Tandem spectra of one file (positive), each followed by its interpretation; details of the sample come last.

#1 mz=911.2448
85.029;16 C4H5O2+ | 97.029;9 C5H5O2+ | 99.044;6 C5H7O2+ | 103.039;17 C4H7O3+ | 109.029;16 C6H5O2+ | 127.039;60 C6H7O3+ | 145.050;26 C6H9O4+ | 163.060;7 C6H11O5+ |
187.060;14 C8H11O5+ | 205.070;4 | 253.070;5 C12H13O6+ | 271.081;12 C12H15O7+ | 289.091;5 C12H17O8+ | 317.065;100 C16H13O7+
Annotation?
The ion is C40H47O24+. Confidence 0.94. RT = 316 s

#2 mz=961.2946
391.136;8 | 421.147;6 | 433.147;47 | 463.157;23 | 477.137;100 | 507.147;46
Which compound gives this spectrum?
No confident match or formula. RT = 314 s

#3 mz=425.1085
81.034;4 | 85.029;8 C4H5O2+ | 97.029;3 | 109.029;10 C6H5O2+ | 127.039;14 C6H7O3+ | 129.018;6 C5H5O4+ | 145.028;10 C9H5O2+ | 147.029;5 C5H7O5+ |
177.055;100 C10H9O3+ | 425.107;5 precursor
What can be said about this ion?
The ion is C19H21O11+. Confidence 0.99. RT = 319 s

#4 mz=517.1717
81.034;8 C5H5O+ | 137.060;15 C8H9O2+ | 175.039;8 C10H7O3+ | 177.055;6 C10H9O3+ | 179.070;5 C10H11O3+ | 201.055;100 C12H9O3+ | 231.065;5 C13H11O4+ | 305.080;14 C19H13O4+ |
307.096;5 C19H15O4+ | 325.107;16 C19H17O5+ | 337.108;21 C20H17O5+ | 355.117;47 C20H19O6+ | 499.160;30 C26H27O10+ (H2O lost) | 517.171;6 precursor
Annotation?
The ion is C26H29O11+. Confidence 1.00. RT = 324 s

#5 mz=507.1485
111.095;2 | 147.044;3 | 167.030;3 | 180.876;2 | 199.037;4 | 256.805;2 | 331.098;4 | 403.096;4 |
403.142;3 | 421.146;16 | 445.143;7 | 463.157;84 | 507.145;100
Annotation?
No confident match or formula. RT = 320 s

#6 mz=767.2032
85.029;17 C4H5O2+ | 97.029;14 C5H5O2+ | 99.044;7 C5H7O2+ | 103.039;22 C4H7O3+ | 109.029;10 C6H5O2+ | 127.039;63 C6H7O3+ | 145.050;23 C6H9O4+ | 163.060;6 C6H11O5+ |
187.060;12 C8H11O5+ | 253.071;3 | 271.081;7 C12H15O7+ | 289.091;3 | 317.065;100 C16H13O7+ | 359.076;3
Identity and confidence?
The ion is C34H39O20+. Confidence 0.98. RT = 313 s

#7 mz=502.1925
109.029;4 C6H5O2+ | 112.076;2 | 127.039;6 C6H7O3+ | 130.086;16 | 145.029;5 C9H5O2+ | 177.055;100 C10H9O3+ | 190.107;2 | 195.065;6 C10H11O4+ |
321.096;3 | 334.150;10 C14H24NO8+ | 425.108;20 C19H21O11+ (C3H11NO lost)
Identity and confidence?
Ion formula probably C22H32NO12+. Confidence 0.83. RT = 317 s

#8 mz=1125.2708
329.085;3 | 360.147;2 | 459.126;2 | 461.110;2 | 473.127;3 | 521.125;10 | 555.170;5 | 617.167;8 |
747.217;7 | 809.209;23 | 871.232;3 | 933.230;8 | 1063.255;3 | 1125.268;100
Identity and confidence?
No confident match or formula. RT = 324 s

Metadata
Species: Citrus limonia
Instrument: Orbitrap Fusion
Setting: botanical garden, adult live plants
Material: leaf
Data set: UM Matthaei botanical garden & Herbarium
